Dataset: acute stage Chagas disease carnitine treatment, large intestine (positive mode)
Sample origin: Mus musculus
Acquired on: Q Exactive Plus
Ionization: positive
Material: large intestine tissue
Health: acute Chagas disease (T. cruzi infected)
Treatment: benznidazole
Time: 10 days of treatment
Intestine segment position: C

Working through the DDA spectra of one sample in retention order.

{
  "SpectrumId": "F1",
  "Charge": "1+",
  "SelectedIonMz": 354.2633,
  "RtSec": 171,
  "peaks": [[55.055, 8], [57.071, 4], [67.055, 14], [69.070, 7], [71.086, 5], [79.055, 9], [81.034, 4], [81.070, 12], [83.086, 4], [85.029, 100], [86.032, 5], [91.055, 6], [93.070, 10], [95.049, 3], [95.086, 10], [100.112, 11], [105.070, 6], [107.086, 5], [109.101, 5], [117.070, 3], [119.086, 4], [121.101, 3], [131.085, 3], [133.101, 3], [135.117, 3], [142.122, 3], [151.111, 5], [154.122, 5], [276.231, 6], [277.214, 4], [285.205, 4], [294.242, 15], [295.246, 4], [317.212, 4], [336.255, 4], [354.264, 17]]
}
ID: Composition C20H36NO4+; not identified further.
Peak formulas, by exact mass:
m/z 55.055 C4H7+
m/z 57.071 C4H9+
m/z 67.055 C5H7+
m/z 69.070 C5H9+
m/z 71.086 C5H11+
m/z 79.055 C6H7+
m/z 81.034 C5H5O+
m/z 81.070 C6H9+
m/z 85.029 C4H5O2+
m/z 91.055 C7H7+
m/z 93.070 C7H9+
m/z 95.086 C7H11+
m/z 100.112 C6H14N+
m/z 105.070 C8H9+
m/z 107.086 C8H11+
m/z 109.101 C8H13+
m/z 119.086 C9H11+
m/z 151.111 C10H15O+
m/z 154.122 C9H16NO+
m/z 276.231 C18H30NO+ (C2H6O3 lost)
m/z 285.205 C16H29O4+ (C4H7N lost)
m/z 294.242 C18H32NO2+ (C2H4O2 lost)
m/z 354.264 C20H36NO4+ precursor

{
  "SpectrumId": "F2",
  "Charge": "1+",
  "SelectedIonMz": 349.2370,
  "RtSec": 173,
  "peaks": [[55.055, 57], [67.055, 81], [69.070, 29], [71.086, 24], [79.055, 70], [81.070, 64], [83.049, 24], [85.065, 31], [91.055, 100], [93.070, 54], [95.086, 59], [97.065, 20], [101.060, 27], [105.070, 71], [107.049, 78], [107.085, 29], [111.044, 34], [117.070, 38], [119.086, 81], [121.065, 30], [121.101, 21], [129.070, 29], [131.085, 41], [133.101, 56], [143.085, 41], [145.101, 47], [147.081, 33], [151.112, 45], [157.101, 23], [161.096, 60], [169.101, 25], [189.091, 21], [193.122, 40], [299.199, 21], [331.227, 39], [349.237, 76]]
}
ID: Composition C21H33O4+; not identified further.
Peak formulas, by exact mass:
m/z 55.055 C4H7+
m/z 67.055 C5H7+
m/z 69.070 C5H9+
m/z 71.086 C5H11+
m/z 79.055 C6H7+
m/z 81.070 C6H9+
m/z 83.049 C5H7O+
m/z 85.065 C5H9O+
m/z 91.055 C7H7+
m/z 93.070 C7H9+
m/z 95.086 C7H11+
m/z 97.065 C6H9O+
m/z 101.060 C5H9O2+
m/z 105.070 C8H9+
m/z 107.049 C7H7O+
m/z 107.085 C8H11+
m/z 111.044 C6H7O2+
m/z 117.070 C9H9+
m/z 119.086 C9H11+
m/z 121.065 C8H9O+
m/z 121.101 C9H13+
m/z 129.070 C10H9+
m/z 131.085 C10H11+
m/z 133.101 C10H13+
m/z 143.085 C11H11+
m/z 145.101 C11H13+
m/z 147.081 C10H11O+
m/z 151.112 C10H15O+ (C11H18O3 lost)
m/z 157.101 C12H13+ (C9H20O4 lost)
m/z 161.096 C11H13O+ (C10H20O3 lost)
m/z 169.101 C13H13+ (C8H20O4 lost)
m/z 189.091 C12H13O2+ (C9H20O2 lost)
m/z 193.122 C12H17O2+ (C9H16O2 lost)
m/z 331.227 C21H31O3+ (H2O lost)
m/z 349.237 C21H33O4+ precursor

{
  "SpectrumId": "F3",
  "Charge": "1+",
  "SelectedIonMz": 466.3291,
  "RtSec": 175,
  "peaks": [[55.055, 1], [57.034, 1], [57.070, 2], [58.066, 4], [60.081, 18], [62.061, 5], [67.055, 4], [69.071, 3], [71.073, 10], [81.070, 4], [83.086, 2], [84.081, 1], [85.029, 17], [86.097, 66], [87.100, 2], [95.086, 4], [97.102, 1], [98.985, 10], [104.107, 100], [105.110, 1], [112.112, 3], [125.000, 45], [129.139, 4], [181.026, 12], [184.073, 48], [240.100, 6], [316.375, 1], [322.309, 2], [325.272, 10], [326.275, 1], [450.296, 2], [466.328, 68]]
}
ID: [M+H]+ of LPC O-15:1, C23H48NO6P.
Peak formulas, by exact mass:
m/z 58.066 C3H8N+
m/z 60.081 C3H10N+
m/z 62.061 C2H8NO+
m/z 67.055 C5H7+
m/z 81.070 C6H9+
m/z 85.029 C4H5O2+
m/z 86.097 C5H12N+
m/z 95.086 C7H11+
m/z 98.985 H4O4P+
m/z 104.107 C5H14NO+
m/z 125.000 C2H6O4P+
m/z 181.026 C5H10O5P+
m/z 184.073 C5H15NO4P+
m/z 240.100 C8H19NO5P+
m/z 466.328 C23H49NO6P+ precursor

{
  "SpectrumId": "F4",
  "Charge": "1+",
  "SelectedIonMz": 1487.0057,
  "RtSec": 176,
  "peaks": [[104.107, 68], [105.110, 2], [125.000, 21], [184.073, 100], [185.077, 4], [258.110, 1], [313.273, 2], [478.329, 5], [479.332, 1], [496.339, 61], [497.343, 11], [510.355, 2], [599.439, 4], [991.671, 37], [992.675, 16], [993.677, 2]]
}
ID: No annotation.

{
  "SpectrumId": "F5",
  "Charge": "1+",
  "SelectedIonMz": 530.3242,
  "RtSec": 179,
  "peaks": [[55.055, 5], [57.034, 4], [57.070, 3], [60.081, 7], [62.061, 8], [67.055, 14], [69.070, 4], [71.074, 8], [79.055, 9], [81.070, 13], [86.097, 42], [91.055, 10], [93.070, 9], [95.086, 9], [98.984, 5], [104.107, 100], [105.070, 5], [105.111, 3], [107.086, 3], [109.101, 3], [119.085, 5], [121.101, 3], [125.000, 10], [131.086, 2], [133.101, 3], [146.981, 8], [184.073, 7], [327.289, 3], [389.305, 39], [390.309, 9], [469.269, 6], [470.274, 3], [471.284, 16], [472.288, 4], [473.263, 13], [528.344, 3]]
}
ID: Composition C27H49NO7P+; not identified further.
Peak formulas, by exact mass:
m/z 55.055 C4H7+
m/z 60.081 C3H10N+
m/z 62.061 C2H8NO+
m/z 67.055 C5H7+
m/z 69.070 C5H9+
m/z 79.055 C6H7+
m/z 81.070 C6H9+
m/z 86.097 C5H12N+
m/z 91.055 C7H7+
m/z 93.070 C7H9+
m/z 95.086 C7H11+
m/z 98.984 H4O4P+
m/z 104.107 C5H14NO+
m/z 105.070 C8H9+
m/z 119.085 C9H11+
m/z 125.000 C2H6O4P+
m/z 184.073 C5H15NO4P+
m/z 389.305 C25H41O3+ (C2H8NO4P lost)

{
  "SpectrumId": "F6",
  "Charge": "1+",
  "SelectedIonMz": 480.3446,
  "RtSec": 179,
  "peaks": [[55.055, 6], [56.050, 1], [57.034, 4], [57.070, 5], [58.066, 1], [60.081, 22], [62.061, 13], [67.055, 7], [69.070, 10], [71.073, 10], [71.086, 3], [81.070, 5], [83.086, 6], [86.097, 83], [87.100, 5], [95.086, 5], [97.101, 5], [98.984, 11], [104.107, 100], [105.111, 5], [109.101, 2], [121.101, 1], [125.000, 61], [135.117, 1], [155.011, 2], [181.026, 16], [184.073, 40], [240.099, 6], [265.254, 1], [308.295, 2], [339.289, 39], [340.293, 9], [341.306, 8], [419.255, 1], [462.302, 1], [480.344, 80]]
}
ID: Composition C24H51NO6P+; not identified further.
Peak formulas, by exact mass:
m/z 55.055 C4H7+
m/z 57.034 C3H5O+
m/z 57.070 C4H9+
m/z 60.081 C3H10N+
m/z 62.061 C2H8NO+
m/z 67.055 C5H7+
m/z 69.070 C5H9+
m/z 81.070 C6H9+
m/z 83.086 C6H11+
m/z 86.097 C5H12N+
m/z 95.086 C7H11+
m/z 97.101 C7H13+
m/z 98.984 H4O4P+
m/z 104.107 C5H14NO+
m/z 125.000 C2H6O4P+
m/z 181.026 C5H10O5P+
m/z 184.073 C5H15NO4P+
m/z 339.289 C21H39O3+ (C3H12NO3P lost)
m/z 341.306 C21H41O3+ (C3H10NO3P lost)
m/z 480.344 C24H51NO6P+ precursor

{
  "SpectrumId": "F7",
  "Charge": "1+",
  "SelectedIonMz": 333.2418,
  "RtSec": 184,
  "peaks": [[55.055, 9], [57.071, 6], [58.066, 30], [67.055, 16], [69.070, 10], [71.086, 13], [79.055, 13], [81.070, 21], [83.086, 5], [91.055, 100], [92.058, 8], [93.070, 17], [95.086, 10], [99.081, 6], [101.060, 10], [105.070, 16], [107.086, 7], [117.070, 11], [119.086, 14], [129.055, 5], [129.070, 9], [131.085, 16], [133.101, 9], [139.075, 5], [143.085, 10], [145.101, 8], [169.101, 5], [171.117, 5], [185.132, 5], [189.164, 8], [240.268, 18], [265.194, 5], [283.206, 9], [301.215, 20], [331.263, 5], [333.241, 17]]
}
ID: Composition C21H33O3+; not identified further.
Peak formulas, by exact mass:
m/z 55.055 C4H7+
m/z 57.071 C4H9+
m/z 67.055 C5H7+
m/z 69.070 C5H9+
m/z 71.086 C5H11+
m/z 79.055 C6H7+
m/z 81.070 C6H9+
m/z 83.086 C6H11+
m/z 91.055 C7H7+
m/z 93.070 C7H9+
m/z 95.086 C7H11+
m/z 99.081 C6H11O+
m/z 101.060 C5H9O2+
m/z 105.070 C8H9+
m/z 107.086 C8H11+
m/z 117.070 C9H9+
m/z 119.086 C9H11+
m/z 129.055 C6H9O3+
m/z 129.070 C10H9+
m/z 131.085 C10H11+
m/z 133.101 C10H13+
m/z 139.075 C8H11O2+ (C13H22O lost)
m/z 143.085 C11H11+ (C10H22O3 lost)
m/z 145.101 C11H13+ (C10H20O3 lost)
m/z 169.101 C13H13+ (C8H20O3 lost)
m/z 171.117 C13H15+ (C8H18O3 lost)
m/z 185.132 C14H17+ (C7H16O3 lost)
m/z 189.164 C14H21+ (C7H12O3 lost)
m/z 283.206 C20H27O+ (CH6O2 lost)
m/z 301.215 C20H29O2+ (CH4O lost)
m/z 333.241 C21H33O3+ precursor

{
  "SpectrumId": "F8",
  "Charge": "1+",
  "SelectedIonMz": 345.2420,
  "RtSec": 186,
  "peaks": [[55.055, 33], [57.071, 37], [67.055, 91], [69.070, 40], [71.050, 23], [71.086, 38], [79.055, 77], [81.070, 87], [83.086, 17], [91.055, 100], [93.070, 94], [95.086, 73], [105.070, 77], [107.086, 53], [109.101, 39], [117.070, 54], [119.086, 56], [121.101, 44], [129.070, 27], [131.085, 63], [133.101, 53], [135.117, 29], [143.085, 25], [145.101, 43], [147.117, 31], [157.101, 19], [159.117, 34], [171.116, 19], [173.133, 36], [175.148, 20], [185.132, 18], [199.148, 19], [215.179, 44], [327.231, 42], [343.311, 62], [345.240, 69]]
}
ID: No annotation.

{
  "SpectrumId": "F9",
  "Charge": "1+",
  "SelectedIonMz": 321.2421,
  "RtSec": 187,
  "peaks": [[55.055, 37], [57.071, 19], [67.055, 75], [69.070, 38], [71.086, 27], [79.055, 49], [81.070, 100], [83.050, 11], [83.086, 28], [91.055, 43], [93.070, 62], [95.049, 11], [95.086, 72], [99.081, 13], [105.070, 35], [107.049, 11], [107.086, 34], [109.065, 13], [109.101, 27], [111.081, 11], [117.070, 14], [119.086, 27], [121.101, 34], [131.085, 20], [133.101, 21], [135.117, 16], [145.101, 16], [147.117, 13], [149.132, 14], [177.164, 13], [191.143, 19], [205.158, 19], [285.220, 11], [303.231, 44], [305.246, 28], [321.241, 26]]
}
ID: Composition C20H33O3+; not identified further.
Peak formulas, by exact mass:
m/z 55.055 C4H7+
m/z 57.071 C4H9+
m/z 67.055 C5H7+
m/z 69.070 C5H9+
m/z 71.086 C5H11+
m/z 79.055 C6H7+
m/z 81.070 C6H9+
m/z 83.050 C5H7O+
m/z 83.086 C6H11+
m/z 91.055 C7H7+
m/z 93.070 C7H9+
m/z 95.049 C6H7O+
m/z 95.086 C7H11+
m/z 99.081 C6H11O+
m/z 105.070 C8H9+
m/z 107.049 C7H7O+
m/z 107.086 C8H11+
m/z 109.065 C7H9O+
m/z 109.101 C8H13+
m/z 111.081 C7H11O+
m/z 117.070 C9H9+
m/z 119.086 C9H11+
m/z 121.101 C9H13+
m/z 131.085 C10H11+ (C10H22O3 lost)
m/z 133.101 C10H13+ (C10H20O3 lost)
m/z 135.117 C10H15+ (C10H18O3 lost)
m/z 145.101 C11H13+ (C9H20O3 lost)
m/z 147.117 C11H15+ (C9H18O3 lost)
m/z 149.132 C11H17+ (C9H16O3 lost)
m/z 177.164 C13H21+ (C7H12O3 lost)
m/z 191.143 C13H19O+ (C7H14O2 lost)
m/z 205.158 C14H21O+ (C6H12O2 lost)
m/z 285.220 C20H29O+ (2 H2O lost)
m/z 303.231 C20H31O2+ (H2O lost)
m/z 321.241 C20H33O3+ precursor

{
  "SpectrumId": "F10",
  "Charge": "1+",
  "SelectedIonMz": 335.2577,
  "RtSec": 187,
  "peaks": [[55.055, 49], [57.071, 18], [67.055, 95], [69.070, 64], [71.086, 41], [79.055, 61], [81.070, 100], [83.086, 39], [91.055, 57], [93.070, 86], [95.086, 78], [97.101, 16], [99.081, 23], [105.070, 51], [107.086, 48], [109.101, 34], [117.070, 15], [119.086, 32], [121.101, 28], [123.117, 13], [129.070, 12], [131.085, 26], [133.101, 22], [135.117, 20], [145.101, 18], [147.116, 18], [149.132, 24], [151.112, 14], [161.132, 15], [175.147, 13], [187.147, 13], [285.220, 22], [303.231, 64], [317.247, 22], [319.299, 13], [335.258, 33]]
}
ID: Composition C21H35O3+; not identified further.
Peak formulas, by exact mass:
m/z 55.055 C4H7+
m/z 57.071 C4H9+
m/z 67.055 C5H7+
m/z 69.070 C5H9+
m/z 71.086 C5H11+
m/z 79.055 C6H7+
m/z 81.070 C6H9+
m/z 83.086 C6H11+
m/z 91.055 C7H7+
m/z 93.070 C7H9+
m/z 95.086 C7H11+
m/z 97.101 C7H13+
m/z 99.081 C6H11O+
m/z 105.070 C8H9+
m/z 107.086 C8H11+
m/z 109.101 C8H13+
m/z 117.070 C9H9+
m/z 119.086 C9H11+
m/z 121.101 C9H13+
m/z 123.117 C9H15+
m/z 129.070 C10H9+
m/z 131.085 C10H11+
m/z 133.101 C10H13+
m/z 135.117 C10H15+
m/z 145.101 C11H13+ (C10H22O3 lost)
m/z 147.116 C11H15+ (C10H20O3 lost)
m/z 149.132 C11H17+ (C10H18O3 lost)
m/z 151.112 C10H15O+ (C11H20O2 lost)
m/z 161.132 C12H17+ (C9H18O3 lost)
m/z 303.231 C20H31O2+ (CH4O lost)
m/z 317.247 C21H33O2+ (H2O lost)
m/z 335.258 C21H35O3+ precursor

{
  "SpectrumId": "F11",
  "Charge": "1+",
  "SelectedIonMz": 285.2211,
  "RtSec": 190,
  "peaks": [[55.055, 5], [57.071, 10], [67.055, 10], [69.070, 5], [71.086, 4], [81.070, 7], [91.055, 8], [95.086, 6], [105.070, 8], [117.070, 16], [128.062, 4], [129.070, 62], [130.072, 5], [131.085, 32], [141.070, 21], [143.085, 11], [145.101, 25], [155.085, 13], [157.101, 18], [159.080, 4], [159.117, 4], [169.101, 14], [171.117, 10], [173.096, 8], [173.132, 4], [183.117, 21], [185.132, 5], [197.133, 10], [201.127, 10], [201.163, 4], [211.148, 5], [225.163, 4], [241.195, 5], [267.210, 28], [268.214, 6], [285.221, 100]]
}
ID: Composition C20H29O+; not identified further. Possibly an in-source product of F10.
Peak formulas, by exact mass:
m/z 55.055 C4H7+
m/z 57.071 C4H9+
m/z 67.055 C5H7+
m/z 69.070 C5H9+
m/z 71.086 C5H11+
m/z 81.070 C6H9+
m/z 91.055 C7H7+ (C13H22O lost)
m/z 95.086 C7H11+ (C13H18O lost)
m/z 105.070 C8H9+ (C12H20O lost)
m/z 117.070 C9H9+ (C11H20O lost)
m/z 129.070 C10H9+ (C10H20O lost)
m/z 131.085 C10H11+ (C10H18O lost)
m/z 141.070 C11H9+ (C9H20O lost)
m/z 143.085 C11H11+ (C9H18O lost)
m/z 145.101 C11H13+ (C9H16O lost)
m/z 155.085 C12H11+ (C8H18O lost)
m/z 157.101 C12H13+ (C8H16O lost)
m/z 159.080 C11H11O+ (C9H18 lost)
m/z 159.117 C12H15+ (C8H14O lost)
m/z 169.101 C13H13+ (C7H16O lost)
m/z 171.117 C13H15+ (C7H14O lost)
m/z 173.096 C12H13O+ (C8H16 lost)
m/z 183.117 C14H15+ (C6H14O lost)
m/z 185.132 C14H17+ (C6H12O lost)
m/z 197.133 C15H17+ (C5H12O lost)
m/z 201.127 C14H17O+ (C6H12 lost)
m/z 201.163 C15H21+ (C5H8O lost)
m/z 211.148 C16H19+ (C4H10O lost)
m/z 225.163 C17H21+ (C3H8O lost)
m/z 241.195 C18H25+ (C2H4O lost)
m/z 267.210 C20H27+ (H2O lost)
m/z 285.221 C20H29O+ precursor

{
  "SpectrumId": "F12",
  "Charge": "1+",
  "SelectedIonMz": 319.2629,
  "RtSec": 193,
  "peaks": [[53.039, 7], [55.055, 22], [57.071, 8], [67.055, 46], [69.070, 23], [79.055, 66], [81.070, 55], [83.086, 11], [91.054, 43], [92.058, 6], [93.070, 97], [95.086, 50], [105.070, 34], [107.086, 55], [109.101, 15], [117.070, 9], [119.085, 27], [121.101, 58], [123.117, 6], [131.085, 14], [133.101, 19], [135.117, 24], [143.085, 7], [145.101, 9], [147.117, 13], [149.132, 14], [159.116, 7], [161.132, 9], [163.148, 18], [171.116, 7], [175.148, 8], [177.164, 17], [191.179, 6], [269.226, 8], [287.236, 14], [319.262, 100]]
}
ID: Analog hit: FA 20:3;O | [M+H-H2O]+ | delta +14.0157 | +CH2. 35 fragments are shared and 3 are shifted. That gives C21H35O2+. Suggests one more CH2 (methylated form or homolog).
Peak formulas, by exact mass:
m/z 55.055 C4H7+
m/z 57.071 C4H9+
m/z 67.055 C5H7+
m/z 69.070 C5H9+
m/z 79.055 C6H7+
m/z 81.070 C6H9+
m/z 83.086 C6H11+
m/z 91.054 C7H7+
m/z 93.070 C7H9+
m/z 95.086 C7H11+
m/z 105.070 C8H9+
m/z 107.086 C8H11+
m/z 109.101 C8H13+
m/z 117.070 C9H9+
m/z 119.085 C9H11+
m/z 121.101 C9H13+ (C12H22O2 lost)
m/z 123.117 C9H15+ (C12H20O2 lost)
m/z 131.085 C10H11+ (C11H24O2 lost)
m/z 133.101 C10H13+ (C11H22O2 lost)
m/z 135.117 C10H15+ (C11H20O2 lost)
m/z 145.101 C11H13+ (C10H22O2 lost)
m/z 147.117 C11H15+ (C10H20O2 lost)
m/z 149.132 C11H17+ (C10H18O2 lost)
m/z 159.116 C12H15+ (C9H20O2 lost)
m/z 161.132 C12H17+ (C9H18O2 lost)
m/z 163.148 C12H19+ (C9H16O2 lost)
m/z 171.116 C13H15+ (C8H20O2 lost)
m/z 175.148 C13H19+ (C8H16O2 lost)
m/z 177.164 C13H21+ (C8H14O2 lost)
m/z 191.179 C14H23+ (C7H12O2 lost)
m/z 269.226 C20H29+ (CH6O2 lost)
m/z 287.236 C20H31O+ (CH4O lost)
m/z 319.262 C21H35O2+ precursor

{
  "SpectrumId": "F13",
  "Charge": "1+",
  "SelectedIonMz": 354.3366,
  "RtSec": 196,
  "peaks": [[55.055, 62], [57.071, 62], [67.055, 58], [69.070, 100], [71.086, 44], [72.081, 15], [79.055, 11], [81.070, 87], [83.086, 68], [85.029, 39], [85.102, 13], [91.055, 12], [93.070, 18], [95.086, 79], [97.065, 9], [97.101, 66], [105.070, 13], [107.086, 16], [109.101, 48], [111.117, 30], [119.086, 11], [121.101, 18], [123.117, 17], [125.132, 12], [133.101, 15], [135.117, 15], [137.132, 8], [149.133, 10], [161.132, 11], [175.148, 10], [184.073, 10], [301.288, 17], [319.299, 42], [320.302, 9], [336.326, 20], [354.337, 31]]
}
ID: Composition C22H44NO2+; not identified further.
Peak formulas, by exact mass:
m/z 55.055 C4H7+
m/z 57.071 C4H9+
m/z 67.055 C5H7+
m/z 69.070 C5H9+
m/z 71.086 C5H11+
m/z 72.081 C4H10N+
m/z 79.055 C6H7+
m/z 81.070 C6H9+
m/z 83.086 C6H11+
m/z 85.029 C4H5O2+
m/z 85.102 C6H13+
m/z 91.055 C7H7+
m/z 93.070 C7H9+
m/z 95.086 C7H11+
m/z 97.065 C6H9O+
m/z 97.101 C7H13+
m/z 105.070 C8H9+
m/z 107.086 C8H11+
m/z 109.101 C8H13+
m/z 111.117 C8H15+
m/z 119.086 C9H11+
m/z 121.101 C9H13+
m/z 123.117 C9H15+
m/z 125.132 C9H17+
m/z 133.101 C10H13+
m/z 135.117 C10H15+
m/z 137.132 C10H17+
m/z 149.133 C11H17+
m/z 161.132 C12H17+ (C10H27NO2 lost)
m/z 175.148 C13H19+ (C9H25NO2 lost)
m/z 319.299 C22H39O+ (H2O + NH3 lost)
m/z 336.326 C22H42NO+ (H2O lost)
m/z 354.337 C22H44NO2+ precursor

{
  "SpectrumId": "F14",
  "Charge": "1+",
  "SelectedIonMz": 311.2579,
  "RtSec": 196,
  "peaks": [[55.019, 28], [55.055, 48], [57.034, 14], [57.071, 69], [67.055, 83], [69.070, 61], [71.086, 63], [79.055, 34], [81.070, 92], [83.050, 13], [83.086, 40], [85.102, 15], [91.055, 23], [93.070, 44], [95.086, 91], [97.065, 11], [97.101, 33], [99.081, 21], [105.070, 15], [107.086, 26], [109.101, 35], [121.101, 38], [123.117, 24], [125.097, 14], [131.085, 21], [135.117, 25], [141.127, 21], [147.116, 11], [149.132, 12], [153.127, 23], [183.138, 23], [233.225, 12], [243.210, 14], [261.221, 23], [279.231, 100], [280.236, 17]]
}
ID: Composition C19H35O3+; not identified further. Class: Fatty Acyls.
Peak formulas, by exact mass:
m/z 55.019 C3H3O+
m/z 55.055 C4H7+
m/z 57.034 C3H5O+
m/z 57.071 C4H9+
m/z 67.055 C5H7+
m/z 69.070 C5H9+
m/z 71.086 C5H11+
m/z 79.055 C6H7+
m/z 81.070 C6H9+
m/z 83.050 C5H7O+
m/z 83.086 C6H11+
m/z 85.102 C6H13+
m/z 91.055 C7H7+
m/z 93.070 C7H9+
m/z 95.086 C7H11+
m/z 97.065 C6H9O+
m/z 97.101 C7H13+
m/z 99.081 C6H11O+
m/z 105.070 C8H9+
m/z 107.086 C8H11+
m/z 109.101 C8H13+
m/z 121.101 C9H13+ (C10H22O3 lost)
m/z 123.117 C9H15+ (C10H20O3 lost)
m/z 125.097 C8H13O+ (C11H22O2 lost)
m/z 131.085 C10H11+ (C9H24O3 lost)
m/z 135.117 C10H15+ (C9H20O3 lost)
m/z 141.127 C9H17O+ (C10H18O2 lost)
m/z 147.116 C11H15+ (C8H20O3 lost)
m/z 149.132 C11H17+ (C8H18O3 lost)
m/z 153.127 C10H17O+ (C9H18O2 lost)
m/z 183.138 C11H19O2+ (C8H16O lost)
m/z 261.221 C18H29O+ (CH6O2 lost)
m/z 279.231 C18H31O2+ (CH4O lost)

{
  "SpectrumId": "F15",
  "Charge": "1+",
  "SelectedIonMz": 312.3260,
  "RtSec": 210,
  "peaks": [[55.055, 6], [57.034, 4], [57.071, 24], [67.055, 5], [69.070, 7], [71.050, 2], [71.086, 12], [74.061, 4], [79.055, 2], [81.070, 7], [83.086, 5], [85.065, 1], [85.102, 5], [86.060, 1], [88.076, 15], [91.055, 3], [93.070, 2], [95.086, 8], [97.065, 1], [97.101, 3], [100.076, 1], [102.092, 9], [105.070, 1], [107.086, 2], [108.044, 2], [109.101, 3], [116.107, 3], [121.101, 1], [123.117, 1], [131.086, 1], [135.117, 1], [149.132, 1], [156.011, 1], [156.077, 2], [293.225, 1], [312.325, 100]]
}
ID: Composition C20H42NO+; not identified further. Class: Fatty Acyls. May be an in-source fragment.
Peak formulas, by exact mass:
m/z 55.055 C4H7+
m/z 57.034 C3H5O+
m/z 57.071 C4H9+
m/z 67.055 C5H7+
m/z 69.070 C5H9+
m/z 71.050 C4H7O+
m/z 71.086 C5H11+
m/z 74.061 C3H8NO+
m/z 79.055 C6H7+
m/z 81.070 C6H9+
m/z 83.086 C6H11+
m/z 85.065 C5H9O+
m/z 85.102 C6H13+
m/z 88.076 C4H10NO+
m/z 93.070 C7H9+
m/z 95.086 C7H11+
m/z 97.065 C6H9O+
m/z 97.101 C7H13+
m/z 102.092 C5H12NO+
m/z 107.086 C8H11+
m/z 109.101 C8H13+
m/z 116.107 C6H14NO+ (C14H28 lost)
m/z 121.101 C9H13+ (C11H29NO lost)
m/z 123.117 C9H15+ (C11H27NO lost)
m/z 135.117 C10H15+ (C10H27NO lost)
m/z 312.325 C20H42NO+ precursor

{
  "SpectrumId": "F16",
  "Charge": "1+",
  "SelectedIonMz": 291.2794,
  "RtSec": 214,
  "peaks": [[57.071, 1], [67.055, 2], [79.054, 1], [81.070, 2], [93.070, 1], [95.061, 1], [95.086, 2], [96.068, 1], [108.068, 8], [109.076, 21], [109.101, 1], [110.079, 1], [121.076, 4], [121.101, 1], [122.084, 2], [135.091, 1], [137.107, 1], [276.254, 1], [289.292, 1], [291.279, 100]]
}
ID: Composition C19H35N2+; not identified further.
Peak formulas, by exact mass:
m/z 57.071 C4H9+
m/z 67.055 C5H7+
m/z 79.054 C6H7+
m/z 81.070 C6H9+
m/z 93.070 C7H9+ (C12H26N2 lost)
m/z 95.086 C7H11+ (C12H24N2 lost)
m/z 108.068 C6H8N2+•
m/z 109.076 C6H9N2+ (C13H26 lost)
m/z 109.101 C8H13+ (C11H22N2 lost)
m/z 121.076 C7H9N2+ (C12H26 lost)
m/z 121.101 C9H13+ (C10H22N2 lost)
m/z 135.091 C8H11N2+ (C11H24 lost)
m/z 291.279 C19H35N2+ precursor

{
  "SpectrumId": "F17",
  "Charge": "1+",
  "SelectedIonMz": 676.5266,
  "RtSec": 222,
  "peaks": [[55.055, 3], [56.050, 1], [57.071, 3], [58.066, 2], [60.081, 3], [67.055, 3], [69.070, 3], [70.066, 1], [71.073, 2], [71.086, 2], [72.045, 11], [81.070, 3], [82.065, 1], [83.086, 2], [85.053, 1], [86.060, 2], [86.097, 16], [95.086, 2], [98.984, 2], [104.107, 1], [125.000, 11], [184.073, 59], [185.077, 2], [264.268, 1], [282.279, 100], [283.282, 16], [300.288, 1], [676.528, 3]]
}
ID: Lipid: PC O-29:1 (C37H74NO7P, [M+H]+). Sum composition; the individual chains are not resolved.
Peak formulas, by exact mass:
m/z 72.045 C3H6NO+
m/z 86.097 C5H12N+
m/z 125.000 C2H6O4P+
m/z 184.073 C5H15NO4P+
m/z 282.279 C18H36NO+
m/z 676.528 C37H75NO7P+ precursor

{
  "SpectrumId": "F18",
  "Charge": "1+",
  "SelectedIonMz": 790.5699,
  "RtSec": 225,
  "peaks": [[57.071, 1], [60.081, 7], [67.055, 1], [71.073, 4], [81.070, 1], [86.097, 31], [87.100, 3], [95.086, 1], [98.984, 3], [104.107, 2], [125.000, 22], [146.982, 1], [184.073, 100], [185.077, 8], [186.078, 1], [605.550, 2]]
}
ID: [M+H]+ of PC O-38:7, C46H80NO7P.
Peak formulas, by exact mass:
m/z 60.081 C3H10N+
m/z 86.097 C5H12N+
m/z 125.000 C2H6O4P+
m/z 184.073 C5H15NO4P+
